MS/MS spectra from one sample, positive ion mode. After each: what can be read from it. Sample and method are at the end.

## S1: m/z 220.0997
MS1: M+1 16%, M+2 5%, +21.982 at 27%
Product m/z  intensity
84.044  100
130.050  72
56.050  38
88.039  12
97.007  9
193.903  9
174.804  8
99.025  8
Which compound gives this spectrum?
Fragments: 130.050 C5H8NO3+, 84.044 C4H6NO+, 56.050 C3H6N+. Composition C9H18NO3S+; not identified further. Likely class: Carboxylic acids and derivatives. Retention time: 2.5 min. CE 40.
Candidates, with the chance of each: CCC[S+](C)CC(NC(C)=O)C(=O)O as [M]+ (in silico): 0.09 | 2-acetamido-3-butan-2-ylsulfanylpropanoic acid, CCC(C)SCC(NC(C)=O)C(=O)O as [M+H]+: 0.06 | 2-acetamido-3-butylsulfanylpropanoic acid, CCCCSCC(NC(C)=O)C(=O)O as [M+H]+: 0.05 | CC[S+](CC)CC(NC(C)=O)C(=O)O as [M]+ (in silico): 0.04 | something else: 0.76

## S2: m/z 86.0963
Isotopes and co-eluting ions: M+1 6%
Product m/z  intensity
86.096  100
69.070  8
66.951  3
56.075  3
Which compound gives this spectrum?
Composition C5H12N+; not identified further. Retention time: 2.5 min. CE 40.

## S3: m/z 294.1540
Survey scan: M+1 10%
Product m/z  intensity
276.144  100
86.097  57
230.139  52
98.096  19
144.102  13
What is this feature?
Fragment formulas: 276.144 C12H22NO6+, 230.139 C11H20NO4+, 98.096 C6H12N+, 86.097 C5H12N+. C12H24NO7+; most likely C12H23NO7 as [M+H]+. No structure assigned. Retention time: 2.7 min. CE 40.

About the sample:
Source: Canis lupus familiaris
MS platform: Thermo Q Exactive Orbitrap
Material: serum
Sample: chromatography: Reversed phase; ACE Excel 2 C18-PFP (100 x 2.1mm, 2um)
Title: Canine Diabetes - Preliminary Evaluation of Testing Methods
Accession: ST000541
